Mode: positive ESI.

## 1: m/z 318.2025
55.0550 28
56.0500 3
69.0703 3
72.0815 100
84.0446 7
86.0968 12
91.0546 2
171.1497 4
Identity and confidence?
Ion C14H28N3O5+, likely [M+H]+ of C14H27N3O5; structure open. Retention 2.3 min.
Peak formulas, by exact mass: 55.0550 = C4H7+; 72.0815 = C4H10N+; 84.0446 = C4H6NO+; 86.0968 = C5H12N+

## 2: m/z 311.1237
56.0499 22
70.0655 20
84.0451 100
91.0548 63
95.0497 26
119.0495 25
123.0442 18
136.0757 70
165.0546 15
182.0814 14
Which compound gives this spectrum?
Level 3: C14H18N2O6 | [M+H]+ | alpha-Glutamyl-Tyrosine or isomer | NC(CCC(=O)O)C(O)=NC(Cc1ccc(O)cc1)C(=O)O. Retention 2.3 min.
Peak formulas, by exact mass: 56.0499 = C3H6N+; 84.0451 = C4H6NO+; 91.0548 = C7H7+; 119.0495 = C8H7O+ loss of C6H12N2O5; 123.0442 = C7H7O2+ loss of C7H12N2O4; 136.0757 = C8H10NO+ loss of C6H9NO5

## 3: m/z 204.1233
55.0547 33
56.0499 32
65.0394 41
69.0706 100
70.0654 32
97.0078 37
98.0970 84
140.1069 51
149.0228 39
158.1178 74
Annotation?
The ion is C9H18NO4+. Retention 2.3 min.
Peak formulas, by exact mass: 55.0547 = C4H7+ loss of C5H11NO4; 56.0499 = C3H6N+ loss of C6H12O4; 65.0394 = C5H5+ loss of C4H13NO4; 69.0706 = C5H9+ loss of C4H9NO4; 70.0654 = C4H8N+ loss of C5H10O4; 98.0970 = C6H12N+ loss of C3H6O4; 140.1069 = C8H14NO+ loss of CH2O2 + H2O; 158.1178 = C8H16NO2+ loss of CH2O2

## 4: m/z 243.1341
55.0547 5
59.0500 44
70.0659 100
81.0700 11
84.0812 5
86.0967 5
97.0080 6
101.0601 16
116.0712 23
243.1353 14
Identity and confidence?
The ion is C11H19N2O4+. Retention 2.4 min.
Peak formulas, by exact mass: 55.0547 = C4H7+ loss of C7H12N2O4; 59.0500 = C3H7O+ loss of C8H12N2O3; 70.0659 = C4H8N+ loss of C7H11NO4; 81.0700 = C6H9+ loss of C5H10N2O4; 84.0812 = C5H10N+ loss of C6H9NO4; 86.0967 = C5H12N+ loss of C6H7NO4; 101.0601 = C5H9O2+ loss of C6H10N2O2; 116.0712 = C5H10NO2+ loss of C6H9NO2; 243.1353 = C11H19N2O4+ (precursor)

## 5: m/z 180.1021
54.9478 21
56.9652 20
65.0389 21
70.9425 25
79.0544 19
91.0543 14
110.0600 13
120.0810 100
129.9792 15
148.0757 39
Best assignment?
Ion C10H14NO2+, likely [M+H]+ of C10H13NO2; structure open. Retention 2.4 min.
Peak formulas, by exact mass: 65.0389 = C5H5+ loss of C5H9NO2; 79.0544 = C6H7+ loss of C4H7NO2; 91.0543 = C7H7+ loss of C3H7NO2; 110.0600 = C6H8NO+ loss of C4H6O; 120.0810 = C8H10N+ loss of C2H4O2; 148.0757 = C9H10NO+ loss of CH4O

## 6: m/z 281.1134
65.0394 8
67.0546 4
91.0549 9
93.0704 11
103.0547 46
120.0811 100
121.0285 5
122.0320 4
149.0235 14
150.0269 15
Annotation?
Ion C13H17N2O5+, likely [M+H]+ of C13H16N2O5; structure open. Retention 2.4 min.
Peak formulas, by exact mass: 65.0394 = C5H5+; 67.0546 = C5H7+; 91.0549 = C7H7+ loss of C6H10N2O5; 93.0704 = C7H9+ loss of C6H8N2O5; 103.0547 = C8H7+ loss of C5H10N2O5; 120.0811 = C8H10N+ loss of C5H7NO5; 121.0285 = C7H5O2+ loss of C6H12N2O3; 149.0235 = C8H5O3+ loss of C5H12N2O2
Candidates for C13H16N2O5 [M+H]+, with the chance of each: H-phe-asp-oh, NC(Cc1ccccc1)C(=O)NC(CC(=O)O)C(=O)O, p=0.23; Asp-Phe, NC(CC(=O)O)C(=O)NC(Cc1ccccc1)C(=O)O, p=0.04; CC(NC(=O)NC(Cc1ccccc1)C(=O)O)C(=O)O (in silico), p=0.03; not listed, p=0.70

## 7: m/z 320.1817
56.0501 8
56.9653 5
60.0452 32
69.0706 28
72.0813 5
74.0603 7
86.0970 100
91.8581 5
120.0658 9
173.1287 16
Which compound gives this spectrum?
Ion C13H26N3O6+, likely [M+H]+ of C13H25N3O6; structure open. Retention 2.5 min.
Peak formulas, by exact mass: 56.0501 = C3H6N+; 60.0452 = C2H6NO+; 69.0706 = C5H9+; 72.0813 = C4H10N+; 74.0603 = C3H8NO+; 86.0970 = C5H12N+; 120.0658 = C4H10NO3+; 173.1287 = C8H17N2O2+ loss of C5H9NO4
Candidates for C13H25N3O6 [M+H]+, with the chance of each: Ser-Ile-Thr, CCC(C)C(NC(=O)C(N)CO)C(=O)NC(C(=O)O)C(C)O, p=0.30; Ser-Leu-Thr, CC(C)CC(NC(=O)C(N)CO)C(=O)NC(C(=O)O)C(C)O, p=0.03; not listed, p=0.67

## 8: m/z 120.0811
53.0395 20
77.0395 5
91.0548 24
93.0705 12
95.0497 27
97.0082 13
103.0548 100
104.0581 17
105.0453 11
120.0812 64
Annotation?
The ion is C8H10N+. May be an in-source fragment. Retention 2.6 min.
Peak formulas, by exact mass: 53.0395 = C4H5+ loss of C4H5N; 77.0395 = C6H5+ loss of C2H5N; 91.0548 = C7H7+ loss of CH3N; 93.0705 = C7H9+ loss of HCN; 103.0548 = C8H7+ loss of NH3; 120.0812 = C8H10N+ (precursor)

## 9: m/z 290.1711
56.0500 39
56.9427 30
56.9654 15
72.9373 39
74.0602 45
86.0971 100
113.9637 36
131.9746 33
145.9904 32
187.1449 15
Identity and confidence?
Ion C12H24N3O5+, likely [M+H]+ of C12H23N3O5; structure open. Retention 2.6 min.
Peak formulas, by exact mass: 56.0500 = C3H6N+; 74.0602 = C3H8NO+; 86.0971 = C5H12N+; 187.1449 = C9H19N2O2+ loss of C3H5NO3

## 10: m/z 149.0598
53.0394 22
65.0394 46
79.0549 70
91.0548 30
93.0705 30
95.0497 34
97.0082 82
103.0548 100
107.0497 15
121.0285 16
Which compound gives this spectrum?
The ion is C9H9O2+. Retention 2.6 min.
Peak formulas, by exact mass: 53.0394 = C4H5+ loss of C5H4O2; 65.0394 = C5H5+ loss of C4H4O2; 79.0549 = C6H7+ loss of C3H2O2; 91.0548 = C7H7+ loss of C2H2O2; 93.0705 = C7H9+ loss of C2O2; 95.0497 = C6H7O+ loss of C3H2O; 103.0548 = C8H7+ loss of CH2O2; 107.0497 = C7H7O+ loss of C2H2O; 121.0285 = C7H5O2+ loss of C2H4

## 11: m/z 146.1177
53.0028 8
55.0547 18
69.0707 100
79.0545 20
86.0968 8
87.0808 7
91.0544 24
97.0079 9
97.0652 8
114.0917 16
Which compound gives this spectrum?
The ion is C7H16NO2+. Retention 2.6 min.
Peak formulas, by exact mass: 53.0028 = C3HO+ loss of C4H15NO; 55.0547 = C4H7+ loss of C3H9NO2; 69.0707 = C5H9+ loss of C2H7NO2; 79.0545 = C6H7+ loss of CH9NO2; 86.0968 = C5H12N+ loss of C2H4O2; 87.0808 = C5H11O+ loss of C2H5NO; 97.0652 = C6H9O+ loss of CH7NO; 114.0917 = C6H12NO+ loss of CH4O

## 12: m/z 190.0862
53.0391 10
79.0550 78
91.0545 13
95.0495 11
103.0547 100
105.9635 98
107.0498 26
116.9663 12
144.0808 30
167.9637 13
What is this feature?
Ion C11H12NO2+, likely [M+H]+ of C11H11NO2; structure open. Retention 2.6 min.
Peak formulas, by exact mass: 53.0391 = C4H5+ loss of C7H7NO2; 79.0550 = C6H7+ loss of C5H5NO2; 91.0545 = C7H7+ loss of C4H5NO2; 95.0495 = C6H7O+ loss of C5H5NO; 103.0547 = C8H7+ loss of C3H5NO2; 107.0498 = C7H7O+ loss of C4H5NO; 144.0808 = C10H10N+ loss of CH2O2

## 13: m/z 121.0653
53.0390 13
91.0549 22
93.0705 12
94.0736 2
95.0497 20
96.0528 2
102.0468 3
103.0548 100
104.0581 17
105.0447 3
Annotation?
The ion is C8H9O+. Retention 2.7 min.
Peak formulas, by exact mass: 53.0390 = C4H5+ loss of C4H4O; 91.0549 = C7H7+ loss of CH2O; 93.0705 = C7H9+ loss of CO; 95.0497 = C6H7O+ loss of C2H2; 103.0548 = C8H7+ loss of H2O

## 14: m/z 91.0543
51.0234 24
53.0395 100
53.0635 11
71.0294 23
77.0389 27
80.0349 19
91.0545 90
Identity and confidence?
The ion is C7H7+. Retention 2.7 min.
Peak formulas, by exact mass: 51.0234 = C4H3+ loss of C3H4; 53.0395 = C4H5+ loss of C3H2; 77.0389 = C6H5+ loss of CH2; 91.0545 = C7H7+ (precursor)

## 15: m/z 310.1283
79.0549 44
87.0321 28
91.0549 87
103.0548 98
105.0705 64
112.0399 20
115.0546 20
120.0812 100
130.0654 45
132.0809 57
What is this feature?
The ion is C15H20NO6+. Retention 2.8 min.
Peak formulas, by exact mass: 79.0549 = C6H7+; 91.0549 = C7H7+; 103.0548 = C8H7+; 105.0705 = C8H9+; 112.0399 = C5H6NO2+ loss of C10H14O4; 115.0546 = C9H7+ loss of C6H13NO6; 120.0812 = C8H10N+ loss of C7H10O6; 130.0654 = C9H8N+ loss of C6H12O6; 132.0809 = C9H10N+ loss of C6H10O6

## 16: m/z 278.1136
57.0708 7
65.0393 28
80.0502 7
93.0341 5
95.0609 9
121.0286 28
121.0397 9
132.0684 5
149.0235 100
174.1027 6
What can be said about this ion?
Ion C13H16N3O4+, likely [M+H]+ of C13H15N3O4; structure open. Retention 2.8 min.
Peak formulas, by exact mass: 57.0708 = C4H9+; 65.0393 = C5H5+; 80.0502 = C5H6N+ loss of C8H10N2O4; 93.0341 = C6H5O+ loss of C7H11N3O3; 95.0609 = C5H7N2+ loss of C8H9NO4; 121.0286 = C7H5O2+ loss of C6H11N3O2; 121.0397 = C6H5N2O+ loss of C7H11NO3; 149.0235 = C8H5O3+ loss of C5H11N3O; 174.1027 = C10H12N3+ loss of C3H4O4

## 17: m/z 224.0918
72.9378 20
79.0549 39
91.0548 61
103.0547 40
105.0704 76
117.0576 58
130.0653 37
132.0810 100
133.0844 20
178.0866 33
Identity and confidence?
Ion C11H14NO4+, likely [M+H]+ of C11H13NO4; structure open. Retention 2.9 min.
Peak formulas, by exact mass: 79.0549 = C6H7+ loss of C5H7NO4; 91.0548 = C7H7+ loss of C4H7NO4; 103.0547 = C8H7+ loss of C3H7NO4; 105.0704 = C8H9+ loss of C3H5NO4; 117.0576 = C8H7N+•; 130.0653 = C9H8N+ loss of C2H6O4; 132.0810 = C9H10N+ loss of C2H4O4; 178.0866 = C10H12NO2+ loss of CH2O2

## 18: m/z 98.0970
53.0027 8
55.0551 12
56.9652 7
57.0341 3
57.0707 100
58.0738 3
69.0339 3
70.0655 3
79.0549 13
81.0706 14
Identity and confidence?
The ion is C6H12N+. Retention 3.0 min.
Peak formulas, by exact mass: 55.0551 = C4H7+ loss of C2H5N; 57.0707 = C4H9+ loss of C2H3N; 81.0706 = C6H9+ loss of NH3

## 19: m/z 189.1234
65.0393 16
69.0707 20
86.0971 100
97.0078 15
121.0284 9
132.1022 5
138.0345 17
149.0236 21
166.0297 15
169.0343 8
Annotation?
Ion C8H17N2O3+, likely [M+H]+ of C8H16N2O3; structure open. Retention 3.1 min.
Peak formulas, by exact mass: 65.0393 = C5H5+ loss of C3H12N2O3; 69.0707 = C5H9+ loss of C3H8N2O3; 86.0971 = C5H12N+ loss of C3H5NO3; 132.1022 = C6H14NO2+ loss of C2H3NO
Candidates for C8H16N2O3 [M+H]+, with the chance of each: Gly-Ile, CCC(C)C(NC(=O)CN)C(=O)O, p=0.25; not listed, p=0.75

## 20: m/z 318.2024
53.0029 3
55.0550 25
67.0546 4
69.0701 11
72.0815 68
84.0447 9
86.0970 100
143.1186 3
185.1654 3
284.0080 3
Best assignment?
Ion C14H28N3O5+, likely [M+H]+ of C14H27N3O5; structure open. Retention 3.2 min.
Peak formulas, by exact mass: 55.0550 = C4H7+; 67.0546 = C5H7+; 69.0701 = C5H9+; 72.0815 = C4H10N+; 84.0447 = C4H6NO+; 86.0970 = C5H12N+
Candidates for C14H27N3O5 [M+H]+, with the chance of each: Val-Ile-Ser, CCC(C)C(NC(=O)C(N)C(C)C)C(=O)NC(CO)C(=O)O, p=0.13; Val-Leu-Ser, CC(C)CC(NC(=O)C(N)C(C)C)C(=O)NC(CO)C(=O)O, p=0.06; Ile-Val-Ser, CCC(C)C(N)C(=O)NC(C(=O)NC(CO)C(=O)O)C(C)C, p=0.06; Leu-Val-Ser, CC(C)CC(N)C(=O)NC(C(=O)NC(CO)C(=O)O)C(C)C, p=0.03; not listed, p=0.72

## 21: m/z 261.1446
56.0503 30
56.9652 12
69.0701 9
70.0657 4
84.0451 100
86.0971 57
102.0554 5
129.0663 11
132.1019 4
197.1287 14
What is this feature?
Ion C11H21N2O5+, likely [M+H]+ of C11H20N2O5; structure open. Retention 3.2 min.
Peak formulas, by exact mass: 56.0503 = C3H6N+; 69.0701 = C5H9+ loss of C6H12N2O5; 70.0657 = C4H8N+ loss of C7H13NO5; 84.0451 = C4H6NO+ loss of C7H15NO4; 86.0971 = C5H12N+ loss of C6H9NO5; 102.0554 = C4H8NO2+ loss of C7H13NO3; 129.0663 = C5H9N2O2+ loss of C6H12O3; 132.1019 = C6H14NO2+ loss of C5H7NO3; 197.1287 = C10H17N2O2+ loss of CH2O2 + H2O
Candidates for C11H20N2O5 [M+H]+, with the chance of each: Glu-Leu, CC(C)CC(NC(=O)C(N)CCC(=O)O)C(=O)O, p=0.35; not listed, p=0.65

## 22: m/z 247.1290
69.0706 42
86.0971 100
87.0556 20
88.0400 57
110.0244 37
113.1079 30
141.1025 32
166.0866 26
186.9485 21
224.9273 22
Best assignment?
[M+H]+ of C10H18N2O5: aspartylleucine, CC(C)CC(NC(=O)C(N)CC(=O)O)C(=O)O, or an isomer much like it. Retention 3.2 min.
Peak formulas, by exact mass: 69.0706 = C5H9+ loss of C5H10N2O5; 86.0971 = C5H12N+ loss of C5H7NO5; 87.0556 = C3H7N2O+ loss of C7H12O4; 88.0400 = C3H6NO2+ loss of C7H13NO3; 110.0244 = C5H4NO2+ loss of C5H15NO3; 113.1079 = C6H13N2+ loss of C4H6O5; 141.1025 = C7H13N2O+ loss of C3H6O4; 166.0866 = C9H12NO2+ loss of CH7NO3
Candidates for C10H18N2O5 [M+H]+, with the chance of each: aspartylleucine, CC(C)CC(NC(=O)C(N)CC(=O)O)C(=O)O, p=0.31; Asp-Ile, CCC(C)C(NC(=O)C(N)CC(=O)O)C(=O)O, p=0.08; not listed, p=0.61

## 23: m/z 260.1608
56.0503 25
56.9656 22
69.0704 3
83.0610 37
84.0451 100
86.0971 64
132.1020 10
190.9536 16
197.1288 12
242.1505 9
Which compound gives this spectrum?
Ion C11H22N3O4+, likely [M+H]+ of C11H21N3O4; structure open. Retention 3.3 min.
Peak formulas, by exact mass: 56.0503 = C3H6N+; 83.0610 = C4H7N2+ loss of C7H15NO4; 84.0451 = C4H6NO+ loss of C7H16N2O3; 86.0971 = C5H12N+ loss of C6H10N2O4; 132.1020 = C6H14NO2+ loss of C5H8N2O2; 197.1288 = C10H17N2O2+ loss of CH5NO2; 242.1505 = C11H20N3O3+ loss of H2O
Candidates for C11H21N3O4 [M+H]+, with the chance of each: Gln-Leu, CC(C)CC(NC(=O)C(N)CCC(N)=O)C(=O)O, p=0.08; Gln-Ile, CCC(C)C(NC(=O)C(N)CCC(N)=O)C(=O)O, p=0.03; not listed, p=0.89

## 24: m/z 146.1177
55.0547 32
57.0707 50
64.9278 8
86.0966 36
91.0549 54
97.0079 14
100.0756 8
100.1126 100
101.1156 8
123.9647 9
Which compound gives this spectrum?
The ion is C7H16NO2+. Retention 3.5 min.
Peak formulas, by exact mass: 55.0547 = C4H7+ loss of C3H9NO2; 57.0707 = C4H9+ loss of C3H7NO2; 86.0966 = C5H12N+ loss of C2H4O2; 100.0756 = C5H10NO+ loss of C2H6O; 100.1126 = C6H14N+ loss of CH2O2

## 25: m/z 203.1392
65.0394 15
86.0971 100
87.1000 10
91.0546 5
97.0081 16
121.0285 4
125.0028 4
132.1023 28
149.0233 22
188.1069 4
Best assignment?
Ion C9H19N2O3+, likely [M+H]+ of C9H18N2O3; structure open. Retention 3.5 min.
Peak formulas, by exact mass: 65.0394 = C5H5+ loss of C4H14N2O3; 86.0971 = C5H12N+ loss of C4H7NO3; 91.0546 = C7H7+ loss of C2H12N2O3; 132.1023 = C6H14NO2+ loss of C3H5NO
Candidates for C9H18N2O3 [M+H]+, with the chance of each: Ala-Leu, CC(C)CC(NC(=O)C(C)N)C(=O)O, p=0.49; Ala-Ile, CCC(C)C(NC(=O)C(C)N)C(=O)O, p=0.10; not listed, p=0.41

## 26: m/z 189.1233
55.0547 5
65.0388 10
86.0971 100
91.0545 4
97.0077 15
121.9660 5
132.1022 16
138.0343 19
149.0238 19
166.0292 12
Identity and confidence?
Ion C8H17N2O3+, likely [M+H]+ of C8H16N2O3; structure open. Retention 3.5 min.
Peak formulas, by exact mass: 55.0547 = C4H7+ loss of C4H10N2O3; 65.0388 = C5H5+ loss of C3H12N2O3; 86.0971 = C5H12N+ loss of C3H5NO3; 91.0545 = C7H7+ loss of CH10N2O3; 132.1022 = C6H14NO2+ loss of C2H3NO
Candidates for C8H16N2O3 [M+H]+, with the chance of each: Gly-Leu, CC(C)CC(NC(=O)CN)C(=O)O, p=0.19; Gly-Ile, CCC(C)C(NC(=O)CN)C(=O)O, p=0.09; not listed, p=0.72

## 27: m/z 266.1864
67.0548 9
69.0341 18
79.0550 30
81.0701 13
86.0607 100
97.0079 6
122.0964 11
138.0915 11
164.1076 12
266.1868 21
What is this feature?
Best formula C14H23N3O2 as [M+H]+; not identified further. Retention 3.5 min.
Peak formulas, by exact mass: 67.0548 = C5H7+ loss of C9H17N3O2; 69.0341 = C4H5O+ loss of C10H19N3O; 79.0550 = C6H7+ loss of C8H17N3O2; 81.0701 = C6H9+ loss of C8H15N3O2; 86.0607 = C4H8NO+ loss of C10H16N2O; 122.0964 = C8H12N+ loss of C6H12N2O2; 138.0915 = C8H12NO+ loss of C6H12N2O; 164.1076 = C10H14NO+ loss of C4H10N2O; 266.1868 = C14H24N3O2+ (precursor)

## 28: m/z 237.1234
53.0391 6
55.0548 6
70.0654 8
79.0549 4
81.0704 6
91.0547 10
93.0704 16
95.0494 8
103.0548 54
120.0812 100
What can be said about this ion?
Ion C12H17N2O3+, likely [M+H]+ of C12H16N2O3; structure open. Retention 3.5 min.
Peak formulas, by exact mass: 53.0391 = C4H5+ loss of C8H12N2O3; 55.0548 = C4H7+ loss of C8H10N2O3; 70.0654 = C4H8N+ loss of C8H9NO3; 79.0549 = C6H7+ loss of C6H10N2O3; 81.0704 = C6H9+ loss of C6H8N2O3; 91.0547 = C7H7+ loss of C5H10N2O3; 93.0704 = C7H9+ loss of C5H8N2O3; 95.0494 = C6H7O+ loss of C6H10N2O2; 103.0548 = C8H7+ loss of C4H10N2O3; 120.0812 = C8H10N+ loss of C4H7NO3

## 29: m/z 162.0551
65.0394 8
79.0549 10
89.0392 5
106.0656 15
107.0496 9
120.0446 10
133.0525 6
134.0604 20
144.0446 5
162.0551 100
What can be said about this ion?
Ion C9H8NO2+, likely [M+H]+ of C9H7NO2; structure open. Retention 3.5 min.
Peak formulas, by exact mass: 65.0394 = C5H5+ loss of C4H3NO2; 79.0549 = C6H7+ loss of C3HNO2; 89.0392 = C7H5+ loss of C2H3NO2; 106.0656 = C7H8N+ loss of C2O2; 107.0496 = C7H7O+ loss of C2HNO; 120.0446 = C7H6NO+ loss of C2H2O; 133.0525 = C8H7NO+•; 134.0604 = C8H8NO+ loss of CO; 144.0446 = C9H6NO+ loss of H2O; 162.0551 = C9H8NO2+ (precursor)

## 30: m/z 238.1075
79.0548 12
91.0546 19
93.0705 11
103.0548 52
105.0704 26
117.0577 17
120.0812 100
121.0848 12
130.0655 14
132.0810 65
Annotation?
Ion C12H16NO4+, likely [M+H]+ of C12H15NO4; structure open. Likely class: Carboxylic acids and derivatives. Retention 3.6 min.
Peak formulas, by exact mass: 79.0548 = C6H7+ loss of C6H9NO4; 91.0546 = C7H7+ loss of C5H9NO4; 93.0705 = C7H9+ loss of C5H7NO4; 103.0548 = C8H7+ loss of C4H9NO4; 105.0704 = C8H9+ loss of C4H7NO4; 117.0577 = C8H7N+•; 120.0812 = C8H10N+ loss of C4H6O4; 130.0655 = C9H8N+ loss of C3H8O4; 132.0810 = C9H10N+ loss of C3H6O4
Candidates for C12H15NO4 [M+H]+, with the chance of each: 2-[(2-methoxyacetyl)amino]-3-phenylpropanoic acid, COCC(=O)NC(Cc1ccccc1)C(=O)O, p=0.06; N-lactoyl-phenylalanine, CC(O)C(=O)NC(Cc1ccccc1)C(=O)O, p=0.06; not listed, p=0.88

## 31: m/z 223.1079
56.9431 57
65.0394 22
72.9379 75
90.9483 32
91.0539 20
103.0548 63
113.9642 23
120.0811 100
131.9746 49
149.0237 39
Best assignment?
Ion C11H15N2O3+, likely [M+H]+ of C11H14N2O3; structure open. Retention 3.6 min.
Peak formulas, by exact mass: 65.0394 = C5H5+ loss of C6H10N2O3; 91.0539 = C7H7+ loss of C4H8N2O3; 103.0548 = C8H7+ loss of C3H8N2O3; 120.0811 = C8H10N+ loss of C3H5NO3; 149.0237 = C8H5O3+ loss of C3H10N2
Candidates for C11H14N2O3 [M+H]+, with the chance of each: Glycyl-phenylalanine, NCC(=O)NC(Cc1ccccc1)C(=O)O, p=0.12; not listed, p=0.88

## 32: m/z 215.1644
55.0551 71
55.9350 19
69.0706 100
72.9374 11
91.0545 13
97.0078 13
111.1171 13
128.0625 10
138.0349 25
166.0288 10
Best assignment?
The ion is C12H23O3+. Retention 3.6 min.
Peak formulas, by exact mass: 55.0551 = C4H7+ loss of C8H16O3; 69.0706 = C5H9+ loss of C7H14O3; 91.0545 = C7H7+ loss of C5H16O3; 111.1171 = C8H15+ loss of C4H8O3

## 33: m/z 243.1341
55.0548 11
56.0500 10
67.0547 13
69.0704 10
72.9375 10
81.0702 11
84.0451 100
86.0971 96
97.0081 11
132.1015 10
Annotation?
The ion is C11H19N2O4+. Retention 3.9 min.
Peak formulas, by exact mass: 55.0548 = C4H7+ loss of C7H12N2O4; 56.0500 = C3H6N+ loss of C8H13NO4; 67.0547 = C5H7+ loss of C6H12N2O4; 69.0704 = C5H9+ loss of C6H10N2O4; 81.0702 = C6H9+ loss of C5H10N2O4; 84.0451 = C4H6NO+ loss of C7H13NO3; 86.0971 = C5H12N+ loss of C6H7NO4; 132.1015 = C6H14NO2+ loss of C5H5NO2

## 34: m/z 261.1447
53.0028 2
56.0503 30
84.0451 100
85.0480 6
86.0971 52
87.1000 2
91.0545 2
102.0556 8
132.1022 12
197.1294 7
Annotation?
Ion C11H21N2O5+, likely [M+H]+ of C11H20N2O5; structure open. Retention 3.9 min.
Peak formulas, by exact mass: 56.0503 = C3H6N+; 84.0451 = C4H6NO+ loss of C7H15NO4; 86.0971 = C5H12N+ loss of C6H9NO5; 102.0556 = C4H8NO2+ loss of C7H13NO3; 132.1022 = C6H14NO2+ loss of C5H7NO3; 197.1294 = C10H17N2O2+ loss of CH2O2 + H2O
Candidates for C11H20N2O5 [M+H]+, with the chance of each: Glu-Leu, CC(C)CC(NC(=O)C(N)CCC(=O)O)C(=O)O, p=0.50; glutamylisoleucine, CCC(C)C(NC(=O)C(N)CCC(=O)O)C(=O)O, p=0.04; not listed, p=0.46

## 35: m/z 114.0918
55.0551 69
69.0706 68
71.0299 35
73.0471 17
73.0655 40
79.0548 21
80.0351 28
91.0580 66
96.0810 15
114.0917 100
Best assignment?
The ion is C6H12NO+. Retention 3.9 min.
Peak formulas, by exact mass: 55.0551 = C4H7+ loss of C2H5NO; 69.0706 = C5H9+ loss of CH3NO; 73.0655 = C4H9O+ loss of C2H3N; 79.0548 = C6H7+ loss of H2O + NH3; 96.0810 = C6H10N+ loss of H2O; 114.0917 = C6H12NO+ (precursor)

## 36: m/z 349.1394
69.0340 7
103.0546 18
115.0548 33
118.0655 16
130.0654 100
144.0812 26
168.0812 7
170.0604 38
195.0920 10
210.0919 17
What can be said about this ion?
Best ion formula, uncertain: C17H21N2O6+. Retention 3.9 min.
Peak formulas, by exact mass: 69.0340 = C4H5O+; 103.0546 = C8H7+; 115.0548 = C9H7+; 118.0655 = C8H8N+; 130.0654 = C9H8N+; 144.0812 = C10H10N+; 168.0812 = C12H10N+ loss of C5H11NO6; 170.0604 = C11H8NO+ loss of C6H13NO5; 195.0920 = C13H11N2+ loss of C4H10O6; 210.0919 = C14H12NO+ loss of C3H9NO5

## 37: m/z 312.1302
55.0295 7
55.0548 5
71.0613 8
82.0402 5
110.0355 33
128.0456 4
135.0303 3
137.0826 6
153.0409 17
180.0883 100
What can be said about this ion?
C12H17N5O5, seen as [M+H]+. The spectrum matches N2,N2-Dimethylguanosine, CN(C)c1nc(=O)c2ncn(C3OC(CO)C(O)C3O)c2[nH]1 (MSI level 2). Retention 4.0 min.
Peak formulas, by exact mass: 55.0295 = C2H3N2+; 71.0613 = C3H7N2+; 82.0402 = C3H4N3+; 110.0355 = C4H4N3O+; 128.0456 = C4H6N3O2+ loss of C8H12N2O3; 135.0303 = C5H3N4O+ loss of C7H15NO4; 137.0826 = C6H9N4+ loss of C6H9NO5; 153.0409 = C5H5N4O2+ loss of C7H13NO3; 180.0883 = C7H10N5O+ (*n1cnc2c(=O)nc(N(C)C)[nH]c21)

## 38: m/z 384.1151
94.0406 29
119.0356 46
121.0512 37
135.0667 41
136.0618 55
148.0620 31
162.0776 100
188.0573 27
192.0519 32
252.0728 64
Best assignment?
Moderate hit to S-N6-succinyladenosine, O=C(O)CC(Nc1ncnc2c1ncn2C1OC(CO)C(O)C1O)C(=O)O; C14H17N5O8 as [M+H]+. The formula is firmer than the structure. Retention 4.0 min.
Peak formulas, by exact mass: 119.0356 = C5H3N4+; 121.0512 = C5H5N4+; 135.0667 = C6H7N4+; 136.0618 = C5H6N5+; 148.0620 = C6H6N5+; 162.0776 = C7H8N5+; 188.0573 = C8H6N5O+ loss of C6H12O7; 192.0519 = C7H6N5O2+ loss of C7H12O6; 252.0728 = C9H10N5O4+ loss of C5H8O4

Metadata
Instrument: Thermo-Fisher Q-Orbitrap MS/MS
Preparation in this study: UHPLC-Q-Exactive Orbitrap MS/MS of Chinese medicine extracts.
Title: B metadata-massive datasets upload-2021-11-1
Accession: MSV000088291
